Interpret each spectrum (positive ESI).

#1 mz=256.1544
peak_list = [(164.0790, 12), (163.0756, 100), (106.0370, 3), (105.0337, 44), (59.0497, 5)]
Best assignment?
C13H22NO4+; most likely C13H18O4 as [M+NH4]+. No structure assigned. Class: Benzene and substituted derivatives. RT 3.0 min.
Ranked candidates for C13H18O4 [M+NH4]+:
- 1-(1-hydroxypropan-2-yloxy)propan-2-yl benzoate, CC(CO)OCC(C)OC(=O)c1ccccc1, p=13%
- 1-(2-hydroxypropoxy)propan-2-yl benzoate, CC(O)COCC(C)OC(=O)c1ccccc1, p=10%
- 2-(2-hydroxypropoxy)propyl benzoate, CC(O)COC(C)COC(=O)c1ccccc1, p=8%
- 2-(1-hydroxypropan-2-yloxy)propyl benzoate, CC(CO)OC(C)COC(=O)c1ccccc1, p=5%
- other, p=64%
Peak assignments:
- 59.0497 C3H7O+ (loss of C10H15NO3)
- 105.0337 C7H5O+ (loss of C6H17NO3)
- 163.0756 C10H11O2+ (loss of C3H11NO2)

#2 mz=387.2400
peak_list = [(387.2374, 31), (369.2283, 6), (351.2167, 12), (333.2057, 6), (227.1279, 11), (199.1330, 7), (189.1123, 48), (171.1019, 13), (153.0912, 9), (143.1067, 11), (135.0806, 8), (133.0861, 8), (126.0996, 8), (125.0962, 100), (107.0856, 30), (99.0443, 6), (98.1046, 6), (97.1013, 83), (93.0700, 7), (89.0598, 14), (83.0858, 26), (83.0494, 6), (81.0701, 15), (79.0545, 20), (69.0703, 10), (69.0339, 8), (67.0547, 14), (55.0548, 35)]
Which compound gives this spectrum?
Composition C20H35O7+; not identified further. RT 3.0 min.
Peak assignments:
- 55.0548 C4H7+
- 67.0547 C5H7+
- 69.0339 C4H5O+
- 69.0703 C5H9+
- 79.0545 C6H7+
- 81.0701 C6H9+
- 83.0494 C5H7O+
- 83.0858 C6H11+
- 89.0598 C4H9O2+
- 93.0700 C7H9+
- 97.1013 C7H13+
- 99.0443 C5H7O2+
- 107.0856 C8H11+
- 125.0962 C8H13O+
- 133.0861 C6H13O3+
- 135.0806 C9H11O+
- 143.1067 C8H15O2+
- 153.0912 C9H13O2+
- 171.1019 C9H15O3+
- 189.1123 C9H17O4+ (loss of C11H18O3)
- 199.1330 C11H19O3+ (loss of C9H16O4)
- 227.1279 C12H19O4+ (loss of C8H16O3)
- 333.2057 C20H29O4+ (loss of 3 H2O)
- 351.2167 C20H31O5+ (loss of 2 H2O)
- 369.2283 C20H33O6+ (loss of H2O)
- 387.2374 C20H35O7+ (precursor)

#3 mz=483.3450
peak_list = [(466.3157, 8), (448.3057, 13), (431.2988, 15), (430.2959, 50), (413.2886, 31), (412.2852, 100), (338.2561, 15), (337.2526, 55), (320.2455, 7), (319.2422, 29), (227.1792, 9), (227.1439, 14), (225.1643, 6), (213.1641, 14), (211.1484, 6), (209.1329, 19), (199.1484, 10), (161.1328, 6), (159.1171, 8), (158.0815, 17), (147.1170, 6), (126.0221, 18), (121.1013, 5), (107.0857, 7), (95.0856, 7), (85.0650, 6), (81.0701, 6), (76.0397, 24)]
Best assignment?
C26H43NO6, [M+NH4]+: glycocholic acid or an isomer (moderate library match). CC(CCC(=O)NCC(=O)O)C1CCC2C3C(O)CC4CC(O)CCC4(C)C3CC(O)C12C. Compound class: Lipids and lipid-like molecules / Steroids and steroid derivatives. RT 3.0 min.
Peak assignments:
- 76.0397 C2H6NO2+
- 81.0701 C6H9+
- 85.0650 C5H9O+
- 95.0856 C7H11+
- 107.0857 C8H11+
- 121.1013 C9H13+
- 147.1170 C11H15+
- 158.0815 C7H12NO3+
- 159.1171 C12H15+
- 161.1328 C12H17+
- 199.1484 C15H19+
- 209.1329 C16H17+
- 211.1484 C16H19+
- 213.1641 C16H21+
- 225.1643 C17H21+
- 227.1439 C16H19O+
- 227.1792 C17H23+
- 319.2422 C24H31+ (loss of C2H16N2O6)
- 337.2526 C24H33O+ (loss of C2H14N2O5)
- 412.2852 C26H38NO3+ (loss of H9NO3)
- 430.2959 C26H40NO4+ (loss of 2 H2O + NH3)

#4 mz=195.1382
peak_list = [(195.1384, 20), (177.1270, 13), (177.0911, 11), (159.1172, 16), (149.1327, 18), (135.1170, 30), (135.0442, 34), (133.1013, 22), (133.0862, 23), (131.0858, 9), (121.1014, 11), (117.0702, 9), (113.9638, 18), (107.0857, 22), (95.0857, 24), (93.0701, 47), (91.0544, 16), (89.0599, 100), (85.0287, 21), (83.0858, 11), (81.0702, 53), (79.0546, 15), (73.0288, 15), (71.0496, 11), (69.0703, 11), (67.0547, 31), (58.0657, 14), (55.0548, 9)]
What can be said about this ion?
Composition C12H19O2+; not identified further. RT 3.0 min.
Peak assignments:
- 55.0548 C4H7+ (loss of C8H12O2)
- 67.0547 C5H7+ (loss of C7H12O2)
- 69.0703 C5H9+ (loss of C7H10O2)
- 71.0496 C4H7O+ (loss of C8H12O)
- 73.0288 C3H5O2+ (loss of C9H14)
- 79.0546 C6H7+ (loss of C6H12O2)
- 81.0702 C6H9+ (loss of C6H10O2)
- 83.0858 C6H11+ (loss of C6H8O2)
- 85.0287 C4H5O2+ (loss of C8H14)
- 91.0544 C7H7+ (loss of C5H12O2)
- 93.0701 C7H9+ (loss of C5H10O2)
- 95.0857 C7H11+ (loss of C5H8O2)
- 107.0857 C8H11+ (loss of C4H8O2)
- 117.0702 C9H9+ (loss of C3H10O2)
- 121.1014 C9H13+ (loss of C3H6O2)
- 131.0858 C10H11+ (loss of C2H8O2)
- 133.1013 C10H13+ (loss of C2H6O2)
- 135.1170 C10H15+ (loss of C2H4O2)
- 149.1327 C11H17+ (loss of CH2O2)
- 159.1172 C12H15+ (loss of 2 H2O)
- 177.1270 C12H17O+ (loss of H2O)
- 195.1384 C12H19O2+ (precursor)

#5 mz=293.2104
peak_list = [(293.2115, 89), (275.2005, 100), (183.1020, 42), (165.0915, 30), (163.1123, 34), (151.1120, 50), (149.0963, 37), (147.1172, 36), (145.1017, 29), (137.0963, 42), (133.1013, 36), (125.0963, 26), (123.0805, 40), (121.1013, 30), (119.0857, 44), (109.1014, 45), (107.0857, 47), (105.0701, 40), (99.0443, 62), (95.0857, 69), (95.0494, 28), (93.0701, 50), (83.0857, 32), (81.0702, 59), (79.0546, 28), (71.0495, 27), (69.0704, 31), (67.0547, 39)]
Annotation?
Composition C18H29O3+; not identified further. RT 3.0 min.
Peak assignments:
- 67.0547 C5H7+
- 69.0704 C5H9+
- 71.0495 C4H7O+
- 79.0546 C6H7+
- 81.0702 C6H9+
- 83.0857 C6H11+
- 93.0701 C7H9+
- 95.0494 C6H7O+ (loss of C12H22O2)
- 95.0857 C7H11+ (loss of C11H18O3)
- 99.0443 C5H7O2+ (loss of C13H22O)
- 105.0701 C8H9+ (loss of C10H20O3)
- 107.0857 C8H11+ (loss of C10H18O3)
- 109.1014 C8H13+ (loss of C10H16O3)
- 119.0857 C9H11+ (loss of C9H18O3)
- 121.1013 C9H13+ (loss of C9H16O3)
- 123.0805 C8H11O+ (loss of C10H18O2)
- 125.0963 C8H13O+ (loss of C10H16O2)
- 133.1013 C10H13+ (loss of C8H16O3)
- 137.0963 C9H13O+ (loss of C9H16O2)
- 145.1017 C11H13+ (loss of C7H16O3)
- 147.1172 C11H15+ (loss of C7H14O3)
- 149.0963 C10H13O+ (loss of C8H16O2)
- 151.1120 C10H15O+ (loss of C8H14O2)
- 163.1123 C11H15O+ (loss of C7H14O2)
- 165.0915 C10H13O2+ (loss of C8H16O)
- 183.1020 C10H15O3+ (loss of C8H14)
- 275.2005 C18H27O2+ (loss of H2O)
- 293.2115 C18H29O3+ (precursor)

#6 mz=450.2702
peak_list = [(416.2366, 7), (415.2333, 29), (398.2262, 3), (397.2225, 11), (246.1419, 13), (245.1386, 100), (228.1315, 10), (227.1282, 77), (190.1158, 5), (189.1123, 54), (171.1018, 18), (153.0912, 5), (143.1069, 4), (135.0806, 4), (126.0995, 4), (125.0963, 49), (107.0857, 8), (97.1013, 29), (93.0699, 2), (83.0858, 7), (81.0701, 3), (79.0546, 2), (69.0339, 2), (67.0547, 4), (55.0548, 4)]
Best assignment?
Ion formula probably C21H40NO9+. RT 3.1 min.
Peak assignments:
- 55.0548 C4H7+
- 67.0547 C5H7+
- 83.0858 C6H11+
- 97.1013 C7H13+
- 107.0857 C8H11+
- 125.0963 C8H13O+
- 135.0806 C9H11O+
- 153.0912 C9H13O2+
- 171.1018 C9H15O3+
- 189.1123 C9H17O4+
- 227.1282 C12H19O4+
- 245.1386 C12H21O5+
- 397.2225 C21H33O7+ (loss of 2 H2O + NH3)
- 415.2333 C21H35O8+ (loss of H2O + NH3)

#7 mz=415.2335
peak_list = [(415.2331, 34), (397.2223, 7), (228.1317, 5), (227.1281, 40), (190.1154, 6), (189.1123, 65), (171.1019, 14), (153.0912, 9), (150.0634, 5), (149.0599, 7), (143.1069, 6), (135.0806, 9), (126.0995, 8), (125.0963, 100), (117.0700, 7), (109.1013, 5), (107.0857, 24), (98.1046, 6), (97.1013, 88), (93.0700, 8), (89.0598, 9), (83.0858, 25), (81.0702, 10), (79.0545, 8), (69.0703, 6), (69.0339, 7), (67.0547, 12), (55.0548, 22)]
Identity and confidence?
Composition C21H35O8+; not identified further. RT 3.1 min.
Peak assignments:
- 55.0548 C4H7+
- 67.0547 C5H7+
- 69.0339 C4H5O+
- 69.0703 C5H9+
- 79.0545 C6H7+
- 81.0702 C6H9+
- 83.0858 C6H11+
- 89.0598 C4H9O2+
- 93.0700 C7H9+
- 97.1013 C7H13+
- 107.0857 C8H11+
- 109.1013 C8H13+
- 117.0700 C9H9+
- 125.0963 C8H13O+
- 135.0806 C9H11O+
- 143.1069 C8H15O2+
- 149.0599 C9H9O2+
- 153.0912 C9H13O2+
- 171.1019 C9H15O3+
- 189.1123 C9H17O4+
- 227.1281 C12H19O4+ (loss of C9H16O4)
- 397.2223 C21H33O7+ (loss of H2O)
- 415.2331 C21H35O8+ (precursor)

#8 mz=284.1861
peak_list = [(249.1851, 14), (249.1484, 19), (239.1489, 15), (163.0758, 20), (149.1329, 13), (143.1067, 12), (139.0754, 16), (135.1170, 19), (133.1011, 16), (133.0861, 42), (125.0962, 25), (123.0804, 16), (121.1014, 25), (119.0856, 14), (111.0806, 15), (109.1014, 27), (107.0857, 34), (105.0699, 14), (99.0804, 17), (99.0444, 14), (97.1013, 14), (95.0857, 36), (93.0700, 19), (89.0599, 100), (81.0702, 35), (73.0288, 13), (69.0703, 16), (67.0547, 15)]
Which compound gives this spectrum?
C15H26NO4+; most likely C15H22O4 as [M+NH4]+. No structure assigned. RT 3.1 min.
Peak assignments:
- 67.0547 C5H7+
- 69.0703 C5H9+
- 73.0288 C3H5O2+
- 81.0702 C6H9+
- 93.0700 C7H9+ (loss of C8H17NO4)
- 95.0857 C7H11+ (loss of C8H15NO4)
- 97.1013 C7H13+ (loss of C8H13NO4)
- 99.0444 C5H7O2+ (loss of C10H19NO2)
- 99.0804 C6H11O+ (loss of C9H15NO3)
- 105.0699 C8H9+ (loss of C7H17NO4)
- 107.0857 C8H11+ (loss of C7H15NO4)
- 109.1014 C8H13+ (loss of C7H13NO4)
- 111.0806 C7H11O+ (loss of C8H15NO3)
- 119.0856 C9H11+ (loss of C6H15NO4)
- 121.1014 C9H13+ (loss of C6H13NO4)
- 123.0804 C8H11O+ (loss of C7H15NO3)
- 125.0962 C8H13O+ (loss of C7H13NO3)
- 133.1011 C10H13+ (loss of C5H13NO4)
- 135.1170 C10H15+ (loss of C5H11NO4)
- 139.0754 C8H11O2+ (loss of C7H15NO2)
- 143.1067 C8H15O2+ (loss of C7H11NO2)
- 149.1329 C11H17+ (loss of C4H9NO4)
- 249.1484 C15H21O3+ (loss of H2O + NH3)

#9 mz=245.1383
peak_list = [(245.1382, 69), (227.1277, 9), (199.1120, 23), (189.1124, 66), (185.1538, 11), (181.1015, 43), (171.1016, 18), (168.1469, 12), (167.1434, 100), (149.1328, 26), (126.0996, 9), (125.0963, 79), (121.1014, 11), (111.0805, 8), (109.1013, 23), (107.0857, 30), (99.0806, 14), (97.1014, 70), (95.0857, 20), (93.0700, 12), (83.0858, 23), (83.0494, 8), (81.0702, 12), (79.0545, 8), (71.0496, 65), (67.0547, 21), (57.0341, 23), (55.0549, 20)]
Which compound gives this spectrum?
Composition C12H21O5+; not identified further. RT 3.1 min.
Peak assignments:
- 55.0549 C4H7+ (loss of C8H14O5)
- 57.0341 C3H5O+ (loss of C9H16O4)
- 67.0547 C5H7+ (loss of C7H14O5)
- 71.0496 C4H7O+ (loss of C8H14O4)
- 79.0545 C6H7+ (loss of C6H14O5)
- 81.0702 C6H9+ (loss of C6H12O5)
- 83.0494 C5H7O+ (loss of C7H14O4)
- 83.0858 C6H11+ (loss of C6H10O5)
- 93.0700 C7H9+ (loss of C5H12O5)
- 95.0857 C7H11+ (loss of C5H10O5)
- 97.1014 C7H13+ (loss of C5H8O5)
- 99.0806 C6H11O+ (loss of C6H10O4)
- 107.0857 C8H11+ (loss of C4H10O5)
- 109.1013 C8H13+ (loss of C4H8O5)
- 111.0805 C7H11O+ (loss of C5H10O4)
- 121.1014 C9H13+ (loss of C3H8O5)
- 125.0963 C8H13O+ (loss of C4H8O4)
- 149.1328 C11H17+ (loss of CH4O5)
- 167.1434 C11H19O+ (loss of CH2O4)
- 171.1016 C9H15O3+ (loss of C3H6O2)
- 189.1124 C9H17O4+ (loss of C3H4O)
- 227.1277 C12H19O4+ (loss of H2O)
- 245.1382 C12H21O5+ (precursor)

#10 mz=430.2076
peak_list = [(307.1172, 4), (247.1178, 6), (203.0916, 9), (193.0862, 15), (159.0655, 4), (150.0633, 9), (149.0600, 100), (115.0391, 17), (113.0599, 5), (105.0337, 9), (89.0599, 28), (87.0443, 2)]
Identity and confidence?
C20H32NO9+; most likely C20H28O9 as [M+NH4]+. No structure assigned. Class: Benzene and substituted derivatives. RT 3.1 min.
Ranked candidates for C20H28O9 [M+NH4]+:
- O=C(CCCC(=O)OCCOCCOC(=O)c1ccccc1)OCCOCCO (in silico), p=12%
- other, p=88%
Peak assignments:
- 89.0599 C4H9O2+
- 105.0337 C7H5O+
- 113.0599 C6H9O2+
- 115.0391 C5H7O3+
- 149.0600 C9H9O2+
- 159.0655 C7H11O4+
- 193.0862 C11H13O3+
- 203.0916 C9H15O5+
- 247.1178 C11H19O6+ (loss of C9H13NO3)

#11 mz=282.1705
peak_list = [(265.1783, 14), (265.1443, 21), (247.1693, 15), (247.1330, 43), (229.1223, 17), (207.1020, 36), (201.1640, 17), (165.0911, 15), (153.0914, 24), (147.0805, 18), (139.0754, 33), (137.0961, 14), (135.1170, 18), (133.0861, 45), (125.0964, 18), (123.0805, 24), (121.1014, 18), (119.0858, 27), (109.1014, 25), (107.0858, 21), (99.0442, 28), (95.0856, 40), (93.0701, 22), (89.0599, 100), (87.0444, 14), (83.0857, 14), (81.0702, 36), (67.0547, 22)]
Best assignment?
Composition C15H24NO4+; not identified further. RT 3.1 min.
Peak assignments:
- 67.0547 C5H7+
- 81.0702 C6H9+
- 83.0857 C6H11+ (loss of C9H13NO4)
- 87.0444 C4H7O2+ (loss of C11H17NO2)
- 93.0701 C7H9+ (loss of C8H15NO4)
- 95.0856 C7H11+ (loss of C8H13NO4)
- 99.0442 C5H7O2+ (loss of C10H17NO2)
- 107.0858 C8H11+ (loss of C7H13NO4)
- 109.1014 C8H13+ (loss of C7H11NO4)
- 119.0858 C9H11+ (loss of C6H13NO4)
- 121.1014 C9H13+ (loss of C6H11NO4)
- 123.0805 C8H11O+ (loss of C7H13NO3)
- 125.0964 C8H13O+ (loss of C7H11NO3)
- 135.1170 C10H15+ (loss of C5H9NO4)
- 137.0961 C9H13O+ (loss of C6H11NO3)
- 139.0754 C8H11O2+ (loss of C7H13NO2)
- 147.0805 C10H11O+ (loss of C5H13NO3)
- 153.0914 C9H13O2+ (loss of C6H11NO2)
- 165.0911 C10H13O2+ (loss of C5H11NO2)
- 207.1020 C12H15O3+ (loss of C3H9NO)
- 229.1223 C15H17O2+ (loss of 2 H2O + NH3)
- 247.1330 C15H19O3+ (loss of H2O + NH3)
- 265.1443 C15H21O4+ (loss of NH3)

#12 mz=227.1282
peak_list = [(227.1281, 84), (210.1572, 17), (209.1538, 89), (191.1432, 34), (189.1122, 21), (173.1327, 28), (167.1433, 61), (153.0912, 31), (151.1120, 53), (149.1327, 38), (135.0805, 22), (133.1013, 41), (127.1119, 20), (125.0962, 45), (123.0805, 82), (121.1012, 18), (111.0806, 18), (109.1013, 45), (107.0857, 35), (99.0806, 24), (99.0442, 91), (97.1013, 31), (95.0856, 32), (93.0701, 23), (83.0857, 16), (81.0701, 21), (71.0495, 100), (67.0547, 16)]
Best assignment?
Composition C12H19O4+; not identified further. May be an in-source fragment. RT 3.1 min.
Peak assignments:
- 67.0547 C5H7+ (loss of C7H12O4)
- 71.0495 C4H7O+ (loss of C8H12O3)
- 81.0701 C6H9+ (loss of C6H10O4)
- 83.0857 C6H11+ (loss of C6H8O4)
- 93.0701 C7H9+ (loss of C5H10O4)
- 95.0856 C7H11+ (loss of C5H8O4)
- 97.1013 C7H13+ (loss of C5H6O4)
- 99.0442 C5H7O2+ (loss of C7H12O2)
- 99.0806 C6H11O+ (loss of C6H8O3)
- 107.0857 C8H11+ (loss of C4H8O4)
- 109.1013 C8H13+ (loss of C4H6O4)
- 111.0806 C7H11O+ (loss of C5H8O3)
- 121.1012 C9H13+ (loss of C3H6O4)
- 123.0805 C8H11O+ (loss of C4H8O3)
- 125.0962 C8H13O+ (loss of C4H6O3)
- 127.1119 C8H15O+ (loss of C4H4O3)
- 133.1013 C10H13+ (loss of C2H6O4)
- 135.0805 C9H11O+ (loss of C3H8O3)
- 149.1327 C11H17+ (loss of CH2O4)
- 151.1120 C10H15O+ (loss of C2H4O3)
- 153.0912 C9H13O2+ (loss of C3H6O2)
- 189.1122 C9H17O4+ (loss of C3H2)
- 227.1281 C12H19O4+ (precursor)

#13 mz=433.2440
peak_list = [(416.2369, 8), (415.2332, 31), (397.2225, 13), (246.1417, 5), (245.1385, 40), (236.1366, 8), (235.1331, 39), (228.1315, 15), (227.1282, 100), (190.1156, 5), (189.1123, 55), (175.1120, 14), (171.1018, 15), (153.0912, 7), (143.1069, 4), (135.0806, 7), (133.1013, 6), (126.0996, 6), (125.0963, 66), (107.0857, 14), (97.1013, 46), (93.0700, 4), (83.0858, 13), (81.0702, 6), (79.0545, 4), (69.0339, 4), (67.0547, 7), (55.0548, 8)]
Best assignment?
Ion formula probably C21H37O9+. RT 3.1 min.
Peak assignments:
- 55.0548 C4H7+
- 67.0547 C5H7+
- 69.0339 C4H5O+
- 79.0545 C6H7+
- 81.0702 C6H9+
- 83.0858 C6H11+
- 93.0700 C7H9+
- 97.1013 C7H13+
- 107.0857 C8H11+
- 125.0963 C8H13O+
- 133.1013 C10H13+
- 135.0806 C9H11O+
- 143.1069 C8H15O2+
- 153.0912 C9H13O2+
- 171.1018 C9H15O3+
- 175.1120 C12H15O+
- 189.1123 C9H17O4+
- 227.1282 C12H19O4+
- 235.1331 C14H19O3+ (loss of C7H18O6)
- 245.1385 C12H21O5+ (loss of C9H16O4)
- 397.2225 C21H33O7+ (loss of 2 H2O)
- 415.2332 C21H35O8+ (loss of H2O)

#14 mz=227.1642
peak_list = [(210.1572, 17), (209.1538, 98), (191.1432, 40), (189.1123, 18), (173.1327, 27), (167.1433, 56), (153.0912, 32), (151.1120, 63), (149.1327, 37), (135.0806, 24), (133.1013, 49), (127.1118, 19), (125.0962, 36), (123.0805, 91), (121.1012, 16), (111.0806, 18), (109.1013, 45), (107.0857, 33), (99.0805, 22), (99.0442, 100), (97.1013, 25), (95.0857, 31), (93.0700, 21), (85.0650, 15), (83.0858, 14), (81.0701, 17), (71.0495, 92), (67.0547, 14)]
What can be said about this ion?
C13H23O3+; most likely C13H22O3 as [M+H]+. No structure assigned. RT 3.1 min.
Ranked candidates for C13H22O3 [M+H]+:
- 6,6-dimethyl-2,5,10-undecanetrione, CC(=O)CCCC(C)(C)C(=O)CCC(C)=O, p=18%
- other, p=82%
Peak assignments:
- 67.0547 C5H7+ (loss of C8H16O3)
- 71.0495 C4H7O+ (loss of C9H16O2)
- 81.0701 C6H9+ (loss of C7H14O3)
- 83.0858 C6H11+ (loss of C7H12O3)
- 85.0650 C5H9O+ (loss of C8H14O2)
- 93.0700 C7H9+ (loss of C6H14O3)
- 95.0857 C7H11+ (loss of C6H12O3)
- 97.1013 C7H13+ (loss of C6H10O3)
- 99.0442 C5H7O2+ (loss of C8H16O)
- 99.0805 C6H11O+ (loss of C7H12O2)
- 107.0857 C8H11+ (loss of C5H12O3)
- 109.1013 C8H13+ (loss of C5H10O3)
- 111.0806 C7H11O+ (loss of C6H12O2)
- 121.1012 C9H13+ (loss of C4H10O3)
- 123.0805 C8H11O+ (loss of C5H12O2)
- 125.0962 C8H13O+ (loss of C5H10O2)
- 127.1118 C8H15O+ (loss of C5H8O2)
- 133.1013 C10H13+ (loss of C3H10O3)
- 149.1327 C11H17+ (loss of C2H6O3)
- 151.1120 C10H15O+ (loss of C3H8O2)
- 153.0912 C9H13O2+ (loss of C4H10O)
- 167.1433 C11H19O+ (loss of C2H4O2)
- 173.1327 C13H17+ (loss of 3 H2O)
- 191.1432 C13H19O+ (loss of 2 H2O)
- 209.1538 C13H21O2+ (loss of H2O)

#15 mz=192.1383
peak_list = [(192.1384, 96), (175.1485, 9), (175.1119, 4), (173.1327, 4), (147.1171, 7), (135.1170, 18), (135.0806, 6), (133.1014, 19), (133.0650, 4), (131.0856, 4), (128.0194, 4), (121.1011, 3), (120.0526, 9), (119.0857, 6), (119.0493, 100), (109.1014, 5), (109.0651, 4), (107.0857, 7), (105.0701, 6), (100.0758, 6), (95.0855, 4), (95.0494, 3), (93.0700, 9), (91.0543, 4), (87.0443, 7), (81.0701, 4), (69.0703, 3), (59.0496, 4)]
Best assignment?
Composition C12H18NO+; not identified further. RT 3.1 min.
Peak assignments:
- 59.0496 C3H7O+ (loss of C9H11N)
- 81.0701 C6H9+ (loss of C6H9NO)
- 91.0543 C7H7+ (loss of C5H11NO)
- 93.0700 C7H9+ (loss of C5H9NO)
- 100.0758 C5H10NO+ (loss of C7H8)
- 105.0701 C8H9+ (loss of C4H9NO)
- 107.0857 C8H11+ (loss of C4H7NO)
- 109.1014 C8H13+ (loss of C4H5NO)
- 119.0493 C8H7O+ (loss of C4H11N)
- 119.0857 C9H11+ (loss of C3H7NO)
- 131.0856 C10H11+ (loss of C2H7NO)
- 133.1014 C10H13+ (loss of C2H5NO)
- 135.0806 C9H11O+ (loss of C3H7N)
- 135.1170 C10H15+ (loss of C2H3NO)
- 147.1171 C11H15+ (loss of CH3NO)
- 192.1384 C12H18NO+ (precursor)

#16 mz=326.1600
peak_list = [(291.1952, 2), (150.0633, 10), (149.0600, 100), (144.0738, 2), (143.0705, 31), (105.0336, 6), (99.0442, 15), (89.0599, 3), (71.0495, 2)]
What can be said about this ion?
C16H24NO6+; most likely C16H20O6 as [M+NH4]+. No structure assigned. Class: Benzene and substituted derivatives. RT 3.1 min.
Ranked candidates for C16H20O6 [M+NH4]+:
- CC(=O)CCC(=O)OCCOCCOC(=O)c1ccccc1 (in silico), p=20%
- other, p=80%
Peak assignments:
- 99.0442 C5H7O2+
- 105.0336 C7H5O+
- 143.0705 C7H11O3+ (loss of C9H13NO3)
- 149.0600 C9H9O2+ (loss of C7H15NO4)

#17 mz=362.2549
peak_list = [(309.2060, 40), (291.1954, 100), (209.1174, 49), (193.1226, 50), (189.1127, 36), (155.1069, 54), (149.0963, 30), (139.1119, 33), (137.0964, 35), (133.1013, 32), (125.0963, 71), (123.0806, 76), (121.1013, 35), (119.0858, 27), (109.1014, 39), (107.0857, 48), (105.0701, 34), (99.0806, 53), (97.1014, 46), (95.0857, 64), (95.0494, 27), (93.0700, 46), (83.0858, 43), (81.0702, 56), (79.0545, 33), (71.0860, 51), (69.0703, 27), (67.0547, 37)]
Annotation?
C18H36NO6+; most likely C18H32O6 as [M+NH4]+. No structure assigned. RT 3.1 min.
Peak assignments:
- 67.0547 C5H7+
- 69.0703 C5H9+
- 71.0860 C5H11+
- 79.0545 C6H7+
- 81.0702 C6H9+
- 83.0858 C6H11+
- 93.0700 C7H9+
- 95.0494 C6H7O+
- 95.0857 C7H11+
- 97.1014 C7H13+
- 99.0806 C6H11O+
- 105.0701 C8H9+
- 107.0857 C8H11+
- 109.1014 C8H13+
- 119.0858 C9H11+
- 121.1013 C9H13+
- 123.0806 C8H11O+
- 125.0963 C8H13O+
- 133.1013 C10H13+
- 137.0964 C9H13O+
- 139.1119 C9H15O+
- 149.0963 C10H13O+
- 155.1069 C9H15O2+
- 189.1127 C9H17O4+ (loss of C9H19NO2)
- 193.1226 C12H17O2+ (loss of C6H19NO4)
- 291.1954 C18H27O3+ (loss of H9NO3)
- 309.2060 C18H29O4+ (loss of 2 H2O + NH3)

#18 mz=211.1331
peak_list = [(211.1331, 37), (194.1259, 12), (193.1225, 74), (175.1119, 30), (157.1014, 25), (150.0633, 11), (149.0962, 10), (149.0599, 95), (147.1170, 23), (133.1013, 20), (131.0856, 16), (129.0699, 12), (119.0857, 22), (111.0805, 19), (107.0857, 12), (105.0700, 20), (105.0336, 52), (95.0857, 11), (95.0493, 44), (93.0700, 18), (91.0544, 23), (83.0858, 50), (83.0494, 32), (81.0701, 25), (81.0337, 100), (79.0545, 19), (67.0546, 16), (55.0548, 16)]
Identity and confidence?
Composition C12H19O3+; not identified further. RT 3.1 min.
Peak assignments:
- 55.0548 C4H7+ (loss of C8H12O3)
- 67.0546 C5H7+ (loss of C7H12O3)
- 79.0545 C6H7+ (loss of C6H12O3)
- 81.0337 C5H5O+ (loss of C7H14O2)
- 81.0701 C6H9+ (loss of C6H10O3)
- 83.0494 C5H7O+ (loss of C7H12O2)
- 83.0858 C6H11+ (loss of C6H8O3)
- 91.0544 C7H7+ (loss of C5H12O3)
- 93.0700 C7H9+ (loss of C5H10O3)
- 95.0493 C6H7O+ (loss of C6H12O2)
- 95.0857 C7H11+ (loss of C5H8O3)
- 105.0336 C7H5O+ (loss of C5H14O2)
- 105.0700 C8H9+ (loss of C4H10O3)
- 107.0857 C8H11+ (loss of C4H8O3)
- 111.0805 C7H11O+ (loss of C5H8O2)
- 119.0857 C9H11+ (loss of C3H8O3)
- 129.0699 C10H9+ (loss of C2H10O3)
- 131.0856 C10H11+ (loss of C2H8O3)
- 133.1013 C10H13+ (loss of C2H6O3)
- 147.1170 C11H15+ (loss of CH2O2 + H2O)
- 149.0599 C9H9O2+ (loss of C3H10O)
- 149.0962 C10H13O+ (loss of C2H6O2)
- 157.1014 C12H13+ (loss of 3 H2O)
- 175.1119 C12H15O+ (loss of 2 H2O)
- 193.1225 C12H17O2+ (loss of H2O)
- 211.1331 C12H19O3+ (precursor)

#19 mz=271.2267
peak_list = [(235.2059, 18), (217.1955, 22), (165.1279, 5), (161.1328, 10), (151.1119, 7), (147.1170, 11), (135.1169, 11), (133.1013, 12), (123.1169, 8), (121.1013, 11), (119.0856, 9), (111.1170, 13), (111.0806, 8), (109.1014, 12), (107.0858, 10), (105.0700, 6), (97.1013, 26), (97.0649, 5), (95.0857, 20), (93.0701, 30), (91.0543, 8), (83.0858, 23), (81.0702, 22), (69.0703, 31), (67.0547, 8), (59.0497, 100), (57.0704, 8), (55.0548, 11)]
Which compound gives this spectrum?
Level 3: related to FA 18:2;O, with -C2H2 (-26.0157 Da). (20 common, 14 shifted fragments) That gives C16H30O3 ([M+H]+). The formula is firmer than the structure. RT 3.1 min.
Peak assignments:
- 55.0548 C4H7+
- 57.0704 C4H9+
- 59.0497 C3H7O+
- 67.0547 C5H7+
- 69.0703 C5H9+
- 81.0702 C6H9+ (loss of C10H22O3)
- 83.0858 C6H11+ (loss of C10H20O3)
- 91.0543 C7H7+ (loss of C9H24O3)
- 93.0701 C7H9+ (loss of C9H22O3)
- 95.0857 C7H11+ (loss of C9H20O3)
- 97.0649 C6H9O+ (loss of C10H22O2)
- 97.1013 C7H13+ (loss of C9H18O3)
- 105.0700 C8H9+ (loss of C8H22O3)
- 107.0858 C8H11+ (loss of C8H20O3)
- 109.1014 C8H13+ (loss of C8H18O3)
- 111.0806 C7H11O+ (loss of C9H20O2)
- 111.1170 C8H15+ (loss of C8H16O3)
- 119.0856 C9H11+ (loss of C7H20O3)
- 121.1013 C9H13+ (loss of C7H18O3)
- 123.1169 C9H15+ (loss of C7H16O3)
- 133.1013 C10H13+ (loss of C6H18O3)
- 135.1169 C10H15+ (loss of C6H16O3)
- 147.1170 C11H15+ (loss of C5H16O3)
- 217.1955 C16H25+ (loss of 3 H2O)
- 235.2059 C16H27O+ (loss of 2 H2O)

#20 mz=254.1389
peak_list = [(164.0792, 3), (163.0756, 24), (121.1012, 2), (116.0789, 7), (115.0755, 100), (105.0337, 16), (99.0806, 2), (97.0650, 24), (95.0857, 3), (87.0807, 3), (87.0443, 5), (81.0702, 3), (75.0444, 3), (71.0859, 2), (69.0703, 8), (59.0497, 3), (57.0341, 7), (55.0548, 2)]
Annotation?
C13H20NO4+; most likely C13H16O4 as [M+NH4]+. No structure assigned. Class: Benzene and substituted derivatives. RT 3.2 min.
Peak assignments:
- 57.0341 C3H5O+ (loss of C10H15NO3)
- 69.0703 C5H9+ (loss of C8H11NO4)
- 87.0443 C4H7O2+ (loss of C9H13NO2)
- 97.0650 C6H9O+ (loss of C7H11NO3)
- 105.0337 C7H5O+ (loss of C6H15NO3)
- 115.0755 C6H11O2+ (loss of C7H9NO2)
- 163.0756 C10H11O2+ (loss of C3H9NO2)

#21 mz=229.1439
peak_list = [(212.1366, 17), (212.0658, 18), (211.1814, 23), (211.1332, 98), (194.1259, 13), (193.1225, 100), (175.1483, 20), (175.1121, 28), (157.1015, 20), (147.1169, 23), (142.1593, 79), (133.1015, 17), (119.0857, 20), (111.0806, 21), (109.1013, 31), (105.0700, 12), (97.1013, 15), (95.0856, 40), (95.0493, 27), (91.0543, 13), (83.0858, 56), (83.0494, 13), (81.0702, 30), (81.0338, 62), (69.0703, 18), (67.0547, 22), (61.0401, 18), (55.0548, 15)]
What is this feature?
C12H21O4+; most likely C12H20O4 as [M+H]+. No structure assigned. RT 3.2 min.
Ranked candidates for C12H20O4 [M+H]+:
- 9,12-Dioxo-dodecanoic acid, O=CCCC(=O)CCCCCCCC(=O)O, p=18%
- 7-(3-hydroxy-6-oxabicyclo[3.1.0]hexan-2-yl)heptanoic acid, O=C(O)CCCCCCC1C(O)CC2OC21, p=4%
- other, p=78%
Peak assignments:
- 55.0548 C4H7+ (loss of C8H14O4)
- 67.0547 C5H7+ (loss of C7H14O4)
- 69.0703 C5H9+ (loss of C7H12O4)
- 81.0338 C5H5O+ (loss of C7H16O3)
- 81.0702 C6H9+ (loss of C6H12O4)
- 83.0494 C5H7O+ (loss of C7H14O3)
- 83.0858 C6H11+ (loss of C6H10O4)
- 91.0543 C7H7+ (loss of C5H14O4)
- 95.0493 C6H7O+ (loss of C6H14O3)
- 95.0856 C7H11+ (loss of C5H10O4)
- 97.1013 C7H13+ (loss of C5H8O4)
- 105.0700 C8H9+ (loss of C4H12O4)
- 109.1013 C8H13+ (loss of C4H8O4)
- 111.0806 C7H11O+ (loss of C5H10O3)
- 119.0857 C9H11+ (loss of C3H10O4)
- 133.1015 C10H13+ (loss of C2H8O4)
- 147.1169 C11H15+ (loss of CH6O4)
- 157.1015 C12H13+ (loss of H8O4)
- 175.1121 C12H15O+ (loss of 3 H2O)
- 193.1225 C12H17O2+ (loss of 2 H2O)
- 211.1332 C12H19O3+ (loss of H2O)

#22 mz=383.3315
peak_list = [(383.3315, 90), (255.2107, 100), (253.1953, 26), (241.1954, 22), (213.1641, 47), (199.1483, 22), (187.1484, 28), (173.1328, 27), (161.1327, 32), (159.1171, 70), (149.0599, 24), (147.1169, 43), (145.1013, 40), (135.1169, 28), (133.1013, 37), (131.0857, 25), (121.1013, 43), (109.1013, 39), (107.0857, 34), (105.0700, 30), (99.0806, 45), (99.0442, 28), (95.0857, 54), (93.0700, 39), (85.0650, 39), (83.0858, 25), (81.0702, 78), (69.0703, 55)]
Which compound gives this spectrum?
Composition C27H43O+; not identified further. Class: Steroids and steroid derivatives. RT 3.2 min.
Peak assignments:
- 69.0703 C5H9+
- 81.0702 C6H9+
- 83.0858 C6H11+
- 85.0650 C5H9O+
- 93.0700 C7H9+
- 95.0857 C7H11+
- 99.0806 C6H11O+
- 105.0700 C8H9+
- 107.0857 C8H11+
- 109.1013 C8H13+
- 121.1013 C9H13+
- 131.0857 C10H11+
- 133.1013 C10H13+
- 135.1169 C10H15+
- 145.1013 C11H13+
- 147.1169 C11H15+
- 159.1171 C12H15+
- 161.1327 C12H17+
- 173.1328 C13H17+
- 187.1484 C14H19+ (loss of C13H24O)
- 199.1483 C15H19+ (loss of C12H24O)
- 213.1641 C16H21+ (loss of C11H22O)
- 241.1954 C18H25+ (loss of C9H18O)
- 253.1953 C19H25+ (loss of C8H18O)
- 255.2107 C19H27+ (loss of C8H16O)
- 383.3315 C27H43O+ (precursor)

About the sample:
Source: Homo sapiens
MS platform: Q Exactive
Time: day 2
Method: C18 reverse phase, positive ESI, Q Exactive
Extract: ethanol-water (9:1)
Material: feces
Tags: SEED, untargeted metabolomics, fecal
